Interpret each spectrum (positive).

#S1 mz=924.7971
strong (>30%): 577.5177 [C37H69O4+] 603.5491 [C43H71O+] 907.7779
medium (5-30%): 287.2315 605.5353 [C38H71NO4+•] 623.4970 625.4941 627.5327 [C41H71O4+] 651.5428 [C39H73NO6+•] 889.8434
weak (<5%): 269.2787 313.2374 [C18H33O4+] 339.2811 341.2717 578.2310 601.5510
-> Likely formula C59H102O6 ([M+NH4]+, ion C59H106NO6+). Class: Glycerolipids. (p = 1.00). RT 27.6 min.

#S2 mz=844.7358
strong (>30%): 95.0851 [C7H11+] 313.2731 [C19H37O3+] 523.4709 [C33H63O4+] 571.4716 [C37H63O4+] 577.5178 [C37H69O4+]
medium (5-30%): 109.1008 [C8H13+] 119.0853 [C9H11+] 121.1008 [C9H13+] 123.1165 [C9H15+] 133.1009 [C10H13+] 203.1790 [C15H23+] 239.2365 [C16H31O+] 285.2418 [C17H33O3+] 545.4561 [C35H61O4+] 549.4871 [C35H65O4+] 551.5027 [C35H67O4+] 575.5024 [C37H67O4+] 599.5023 [C39H67O4+]
-> triacylglycerol; TG 50:4; C53H94O6; [M+NH4]+. Sum composition; the individual chains are not resolved. RT 27.0 min.

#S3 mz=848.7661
strong (>30%): 549.4872 [C35H65O4+] 551.5029 [C35H67O4+] 575.5030 [C37H67O4+]
medium (5-30%): 95.0852 [C7H11+] 109.1009 [C8H13+] 121.1009 [C9H13+] 123.1166 [C9H15+] 239.2366 [C16H31O+] 263.2367 [C18H31O+] 313.2730 [C19H37O3+] 577.5179 [C37H69O4+] 603.5331 [C39H71O4+]
weak (<5%): 97.1007 [C7H13+] 135.1168 [C10H15+] 137.1325 [C10H17+] 149.1321 237.2210 265.2521 [C18H33O+]
-> Lipid: TG 50:2 (C53H98O6, [M+NH4]+). RT 27.7 min.

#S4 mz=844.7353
strong (>30%): 547.4710 [C35H63O4+] 573.4868 [C37H65O4+] 599.5021 [C39H67O4+]
medium (5-30%): 95.0851 [C7H11+] 109.1008 [C8H13+] 121.1009 [C9H13+] 123.1166 [C9H15+] 135.1166 [C10H15+] 137.1322 [C10H17+] 149.1322 [C11H17+] 211.2052 [C14H27O+] 237.2210 [C16H29O+] 261.2204 [C18H29O+] 263.2366 [C18H31O+] 545.4556 [C35H61O4+] 549.4866 [C35H65O4+] 571.4716 [C37H63O4+]
weak (<5%): 97.1008 [C7H13+]
-> triacylglycerol; TG 50:4; C53H94O6; [M+NH4]+. Sum composition; the individual chains are not resolved. RT 26.7 min.

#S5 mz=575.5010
strong (>30%): 95.0851 [C7H11+] 109.1008 [C8H13+] 123.1165 [C9H15+] 575.5025 [precursor]
medium (5-30%): 93.0694 [C7H9+] 97.1007 [C7H13+] 107.0851 [C8H11+] 121.1008 [C9H13+] 133.1009 [C10H13+] 135.1165 [C10H15+] 137.1321 [C10H17+] 147.1164 [C11H15+] 149.1321 [C11H17+] 161.1321 [C12H17+] 163.1478 [C12H19+] 239.2364 [C16H31O+] 245.2260 [C18H29+] 263.2365 [C18H31O+]
-> Ion formula C37H67O4+; adduct and structure open. (p = 0.99). RT 27.7 min.

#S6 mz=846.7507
strong (>30%): 547.4712 [C35H63O4+] 549.4866 [C35H65O4+] 573.4868 [C37H65O4+] 575.5026 [C37H67O4+]
medium (5-30%): 95.0851 [C7H11+] 97.1007 [C7H13+] 109.1008 [C8H13+] 121.1009 [C9H13+] 123.1165 [C9H15+] 135.1166 [C10H15+] 137.1323 [C10H17+] 149.1322 [C11H17+] 237.2209 [C16H29O+] 239.2364 [C16H31O+] 263.2365 [C18H31O+] 265.2523 [C18H33O+] 313.2737 [C19H37O3+] 601.5184 [C39H69O4+]
-> Lipid: TG 50:3 (C53H96O6, [M+NH4]+). RT 27.2 min.

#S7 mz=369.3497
strong (>30%): 369.3511 [precursor]
medium (5-30%): 95.0851 [C7H11+] 109.1008 [C8H13+] 123.1165 [C9H15+] 135.1166 [C10H15+] 147.1166 [C11H15+] 149.1322 [C11H17+] 161.1322 [C12H17+] 175.1478 [C13H19+] 189.1635 [C14H21+] 215.1789 [C16H23+] 233.2259 [C17H29+] 243.2103 [C18H27+] 257.2258 [C19H29+] 259.2417 [C19H31+] 287.2726 [C21H35+]
weak (<5%): 121.1009 [C9H13+] 203.1791 [C15H23+]
-> Ion formula C27H45+; adduct and structure open. (p = 1.00). RT 27.8 min.

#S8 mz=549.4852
strong (>30%): 95.0851 [C7H11+] 109.1008 [C8H13+] 549.4866 [precursor]
medium (5-30%): 93.0694 [C7H9+] 97.1007 [C7H13+] 107.0853 [C8H11+] 111.1165 [C8H15+] 121.1008 [C9H13+] 123.1165 [C9H15+] 135.1166 [C10H15+] 137.1321 [C10H17+] 149.1322 [C11H17+] 151.1478 [C11H19+] 211.2053 [C14H27O+] 219.2104 [C16H27+] 237.2208 [C16H29O+] 239.2364 [C16H31O+] 265.2521 [C18H33O+]
-> Ion formula C35H65O4+; adduct and structure open. (p = 0.99). RT 27.6 min.

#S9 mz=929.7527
strong (>30%): 929.7569 [precursor]
medium (5-30%): 625.5179 647.5007 648.5045 649.5163 651.5339 [C43H71O4+] 673.5158 [C43H70NaO4+] 674.5200
weak (<5%): 95.0852 [C7H11+] 575.5034 [C37H67O4+] 577.5187 [C37H69O4+] 597.4855 599.5005 603.5347 [C39H71O4+] 626.5226 627.5336 650.5201 652.5381
-> Likely formula C59H102O6 ([M+Na]+, ion C59H102NaO6+). (p = 0.96). RT 27.4 min.

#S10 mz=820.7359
strong (>30%): 523.4708 [C33H63O4+] 547.4708 [C35H63O4+] 575.5024 [C37H67O4+]
medium (5-30%): 95.0850 [C7H11+] 97.1007 [C7H13+] 109.1007 [C8H13+] 121.1007 [C9H13+] 123.1165 [C9H15+] 135.1165 [C10H15+] 137.1322 [C10H17+] 211.2053 [C14H27O+] 239.2363 [C16H31O+] 263.2365 [C18H31O+] 313.2727 [C19H37O3+] 521.4557 [C33H61O4+] 549.4865 [C35H65O4+] 577.5181 [C37H69O4+] 603.5336 [C39H71O4+]
-> Level 3: TG 48:2 | C51H94O6 | [M+NH4]+. Sum composition; the individual chains are not resolved. RT 27.2 min.

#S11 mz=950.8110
strong (>30%): 91.0538 [C7H7+] 93.0694 [C7H9+] 95.0851 [C7H11+] 109.1009 [C8H13+] 119.0853 [C9H11+] 121.1009 [C9H13+] 133.1010 [C10H13+] 135.1167 [C10H15+] 265.2521 [C18H33O+] 601.5186 [C39H69O4+] 602.5223 603.5337 [C39H71O4+] 651.5333 [C43H71O4+] 652.5371 653.5496 [C43H73O4+]
medium (5-30%): 105.0696 [C8H9+] 131.0853 [C10H11+] 654.5538
-> Level 3: TG 58:7 | C61H104O6 | [M+NH4]+. RT 27.4 min.

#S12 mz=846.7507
strong (>30%): 313.2730 [C19H37O3+] 549.4866 [C35H65O4+] 551.5024 [C35H67O4+] 573.4866 [C37H65O4+]
medium (5-30%): 93.0694 [C7H9+] 95.0851 [C7H11+] 107.0852 [C8H11+] 109.1008 [C8H13+] 121.1009 [C9H13+] 123.1166 [C9H15+] 135.1167 [C10H15+] 163.1478 [C12H19+] 239.2365 [C16H31O+] 243.2102 [C18H27+] 261.2209 [C18H29O+] 547.4712 [C35H63O4+] 575.5027 [C37H67O4+] 577.5178 [C37H69O4+]
-> Level 3: TG 50:3 | C53H96O6 | [M+NH4]+. RT 27.4 min.

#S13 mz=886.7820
strong (>30%): 587.5023 [C38H67O4+] 589.5182 [C38H69O4+] 601.5182 [C39H69O4+]
medium (5-30%): 95.0851 [C7H11+] 97.1007 [C7H13+] 107.0851 [C8H11+] 109.1008 [C8H13+] 121.1009 [C9H13+] 123.1165 [C9H15+] 135.1166 [C10H15+] 137.1322 [C10H17+] 149.1322 [C11H17+] 163.1479 [C12H19+] 251.2366 [C17H31O+] 263.2365 [C18H31O+] 265.2520 [C18H33O+] 590.5209 599.5021 [C39H67O4+]
-> Lipid: TG 53:4 (C56H100O6, [M+NH4]+). RT 27.4 min.

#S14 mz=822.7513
strong (>30%): 523.4709 [C33H63O4+] 549.4866 [C35H65O4+] 551.5021 [C35H67O4+] 577.5176 [C37H69O4+]
medium (5-30%): 95.0851 [C7H11+] 97.1007 [C7H13+] 109.1007 [C8H13+] 121.1007 [C9H13+] 123.1164 [C9H15+] 135.1167 [C10H15+] 137.1321 [C10H17+] 211.2053 [C14H27O+] 239.2363 [C16H31O+] 265.2518 [C18H33O+] 313.2732 [C19H37O3+]
weak (<5%): 111.1165 237.2207 521.4558 [C33H61O4+]
-> triacylglycerol; TG 48:1; C51H96O6; [M+NH4]+. RT 27.7 min.

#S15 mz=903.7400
strong (>30%): 903.7397 [precursor]
medium (5-30%): 599.5024 [C39H67O4+] 601.5182 [C39H69O4+] 621.4846 623.5002
weak (<5%): 95.0851 [C7H11+] 109.1007 [C8H13+] 135.1169 [C10H15+] 263.2365 [C18H31O+] 265.2529 [C18H33O+] 303.2285 [C18H32NaO2+] 575.4984 [C35H68NaO4+] 597.4790 603.5317 624.5055 625.5156 646.4907 647.4996 [C41H68NaO4+]
-> Likely formula C57H100O6 ([M+Na]+, ion C57H100NaO6+). (p = 0.99). RT 27.3 min.

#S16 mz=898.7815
strong (>30%): 599.5012 [C39H67O4+] 601.5179 [C39H69O4+]
medium (5-30%): 95.0850 [C7H11+] 107.0846 [C8H11+] 109.1008 [C8H13+] 121.1007 [C9H13+] 123.1167 [C9H15+] 135.1164 [C10H15+] 149.1322 [C11H17+] 263.2367 [C18H31O+] 265.2516 [C18H33O+]
weak (<5%): 93.0689 97.1004 [C7H13+] 133.1006 137.1328 [C10H17+] 147.1157 [C11H15+] 163.1485 [C12H19+] 245.2248 [C18H29+]
-> Level 3: TG 54:5 | C57H100O6 | [M+NH4]+. RT 27.2 min.

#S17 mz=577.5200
strong (>30%): 95.0851 [C7H11+] 109.1008 [C8H13+] 577.5172 [precursor]
medium (5-30%): 93.0694 [C7H9+] 97.1008 [C7H13+] 107.0852 [C8H11+] 111.1166 [C8H15+] 121.1009 [C9H13+] 123.1166 [C9H15+] 135.1166 [C10H15+] 137.1322 [C10H17+] 149.1322 [C11H17+] 151.1479 [C11H19+] 163.1478 [C12H19+] 165.1636 [C12H21+] 239.2366 [C16H31O+] 247.2419 [C18H31+] 265.2521 [C18H33O+]
-> Ion formula C37H69O4+; adduct and structure open. (p = 1.00). RT 27.7 min.

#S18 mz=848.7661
strong (>30%): 549.4868 [C35H65O4+] 551.5022 [C35H67O4+] 575.5024 [C37H67O4+]
medium (5-30%): 95.0850 [C7H11+] 97.1007 [C7H13+] 109.1008 [C8H13+] 121.1008 [C9H13+] 123.1164 [C9H15+] 135.1166 [C10H15+] 137.1321 [C10H17+] 239.2363 [C16H31O+] 263.2364 [C18H31O+] 313.2731 [C19H37O3+] 577.5175 [C37H69O4+]
weak (<5%): 149.1322 245.2258 265.2517 [C18H33O+] 603.5329 [C39H71O4+]
-> [M+NH4]+ of TG 50:2, C53H98O6 (rule-based lipid annotation). RT 27.8 min.

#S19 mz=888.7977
strong (>30%): 589.5182 [C38H69O4+] 591.5338 [C38H71O4+] 603.5338 [C39H71O4+]
medium (5-30%): 95.0850 [C7H11+] 97.1008 [C7H13+] 109.1008 [C8H13+] 111.1166 [C8H15+] 121.1009 [C9H13+] 123.1164 [C9H15+] 135.1167 [C10H15+] 149.1322 [C11H17+] 247.2417 [C18H31+] 251.2368 [C17H31O+] 263.2359 [C18H31O+] 265.2522 [C18H33O+] 575.5027 [C37H67O4+] 601.5186 [C39H69O4+] 615.5315 [C40H71O4+]
-> triacylglycerol; TG 53:3; C56H102O6; [M+NH4]+. RT 27.8 min.

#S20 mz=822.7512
strong (>30%): 523.4709 [C33H63O4+] 549.4868 [C35H65O4+] 577.5177 [C37H69O4+]
medium (5-30%): 95.0852 [C7H11+] 109.1010 [C8H13+] 123.1168 [C9H15+] 211.2058 [C14H27O+] 239.2366 [C16H31O+] 265.2518 [C18H33O+] 551.5016 [C35H67O4+]
weak (<5%): 97.1006 [C7H13+] 111.1165 121.1010 [C9H13+] 135.1170 [C10H15+] 137.1325 149.1326 237.2206 247.2423
-> Level 3: TG 48:1 | C51H96O6 | [M+NH4]+. Sum composition; the individual chains are not resolved. RT 27.5 min.

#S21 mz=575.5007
strong (>30%): 95.0850 [C7H11+] 109.1007 [C8H13+] 123.1165 [C9H15+] 575.5021 [precursor]
medium (5-30%): 93.0693 [C7H9+] 97.1007 [C7H13+] 107.0851 [C8H11+] 121.1008 [C9H13+] 133.1009 [C10H13+] 135.1165 [C10H15+] 137.1321 [C10H17+] 147.1164 [C11H15+] 149.1321 [C11H17+] 161.1321 [C12H17+] 163.1477 [C12H19+] 239.2363 [C16H31O+] 245.2259 [C18H29+] 263.2365 [C18H31O+]
-> Ion formula C37H67O4+; adduct and structure open. (p = 0.99). RT 27.3 min.

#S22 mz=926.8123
strong (>30%): 95.0850 [C7H11+] 121.1008 [C9H13+] 265.2517 [C18H33O+] 339.2886 [C21H39O3+] 577.5174 [C37H69O4+] 603.5334 [C39H71O4+] 627.5330 [C41H71O4+] 653.5486 [C43H73O4+]
medium (5-30%): 93.0693 [C7H9+] 107.0851 [C8H11+] 109.1007 [C8H13+] 119.0852 [C9H11+] 123.1164 [C9H15+] 131.0851 [C10H11+] 133.1009 [C10H13+] 135.1165 [C10H15+] 203.1788 [C15H23+] 315.2671 [C22H35O+]
-> Level 3: TG 56:5 | C59H104O6 | [M+NH4]+. Sum composition; the individual chains are not resolved. RT 27.9 min.

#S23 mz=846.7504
strong (>30%): 547.4704 [C35H63O4+] 575.5023 [C37H67O4+]
medium (5-30%): 95.0850 [C7H11+] 97.1007 [C7H13+] 109.1008 [C8H13+] 121.1007 [C9H13+] 123.1163 [C9H15+] 135.1163 [C10H15+] 149.1320 [C11H17+] 237.2208 [C16H29O+] 265.2523 [C18H33O+] 549.4869 [C35H65O4+] 573.4863 [C37H65O4+] 601.5173 [C39H69O4+]
weak (<5%): 111.1166 [C8H15+] 137.1322 [C10H17+] 311.2576 [C19H35O3+] 603.5322 [C39H71O4+]
-> Level 3: TG 50:3 | C53H96O6 | [M+NH4]+. RT 27.1 min.

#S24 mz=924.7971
strong (>30%): 95.0851 [C7H11+] 109.1008 [C8H13+] 119.0853 [C9H11+] 121.1008 [C9H13+] 203.1791 [C15H23+] 339.2887 [C21H39O3+] 577.5178 [C37H69O4+] 603.5336 [C39H71O4+] 625.5176 [C41H69O4+]
medium (5-30%): 91.0537 [C7H7+] 93.0694 [C7H9+] 105.0695 [C8H9+] 131.0852 [C10H11+] 133.1010 [C10H13+] 135.1166 [C10H15+] 265.2521 [C18H33O+] 341.3043 [C21H41O3+] 651.5335 [C43H71O4+]
-> triacylglycerol; TG 56:6; C59H102O6; [M+NH4]+. Sum composition; the individual chains are not resolved. RT 27.6 min.

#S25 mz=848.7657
strong (>30%): 549.4875 [C35H65O4+] 575.5031 [C37H67O4+] 577.5182 [C37H69O4+]
medium (5-30%): 95.0853 [C7H11+] 97.1010 [C7H13+] 121.1001 [C9H13+] 123.1158 [C9H15+] 132.0095 135.1171 [C10H15+] 203.1835 237.2193 239.2370 [C16H31O+] 265.2525 [C18H33O+] 432.4543 [C30H58N+] 509.8141 603.2031 603.5297 797.6072
-> triacylglycerol; TG 50:2; C53H98O6; [M+NH4]+. Sum composition; the individual chains are not resolved. RT 27.5 min.

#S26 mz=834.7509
strong (>30%): 95.0850 [C7H11+] 535.4708 [C34H63O4+] 537.4866 [C34H65O4+] 549.4865 [C35H65O4+] 561.4869 [C36H65O4+] 563.5024 [C36H67O4+] 575.5023 [C37H67O4+]
medium (5-30%): 97.1007 [C7H13+] 109.1008 [C8H13+] 121.1008 [C9H13+] 123.1164 [C9H15+] 135.1165 [C10H15+] 137.1321 [C10H17+] 237.2208 [C16H29O+] 265.2519 [C18H33O+] 547.4705 [C35H63O4+] 577.5169 [C37H69O4+] 589.5183 [C38H69O4+]
-> Level 3: TG 49:2 | C52H96O6 | [M+NH4]+. RT 27.3 min.

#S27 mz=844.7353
strong (>30%): 95.0851 [C7H11+] 547.4712 [C35H63O4+] 549.4867 [C35H65O4+] 571.4716 [C37H63O4+] 573.4866 [C37H65O4+]
medium (5-30%): 93.0694 [C7H9+] 109.1008 [C8H13+] 121.1009 [C9H13+] 123.1167 [C9H15+] 135.1166 [C10H15+] 163.1478 [C12H19+] 243.2102 [C18H27+] 261.2211 [C18H29O+] 311.2576 [C19H35O3+] 313.2731 [C19H37O3+] 545.4562 [C35H61O4+] 575.5025 [C37H67O4+] 599.5023 [C39H67O4+]
-> Level 3: TG 50:4 | C53H94O6 | [M+NH4]+. RT 26.9 min.

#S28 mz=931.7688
strong (>30%): 931.7715 [precursor]
medium (5-30%): 599.5001 625.5167 627.5330 649.5161 675.5311 [C43H72NaO4+]
weak (<5%): 577.5179 [C37H69O4+] 578.5217 600.5049 603.5342 [C39H71O4+] 605.5494 [C39H73O4+] 626.5204 628.5373 647.5004 [C41H68NaO4+] 648.5037 650.5202 653.5490 676.5346
-> Likely formula C59H104O6 ([M+Na]+, ion C59H104NaO6+). Class: Glycerolipids. (p = 0.96). RT 27.9 min.

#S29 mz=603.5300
strong (>30%): 95.0852 [C7H11+] 97.1008 [C7H13+] 109.1009 [C8H13+] 121.1010 [C9H13+] 123.1167 [C9H15+] 135.1168 [C10H15+] 149.1323 [C11H17+] 265.2525 [C18H33O+] 603.5317 [precursor]
medium (5-30%): 93.0695 [C7H9+] 96.0885 107.0853 [C8H11+] 111.1166 [C8H15+] 137.1323 [C10H17+] 163.1480 [C12H19+] 247.2422 [C18H31+] 263.2368 [C18H31O+] 264.2401
-> Ion formula C39H71O4+; adduct and structure open. (p = 1.00). RT 27.6 min.

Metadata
Mass spectrometer: LTQ Velos ETD
Method: LC-MS/MS lipidomics, positive mode
Run type: pooled QC
Title: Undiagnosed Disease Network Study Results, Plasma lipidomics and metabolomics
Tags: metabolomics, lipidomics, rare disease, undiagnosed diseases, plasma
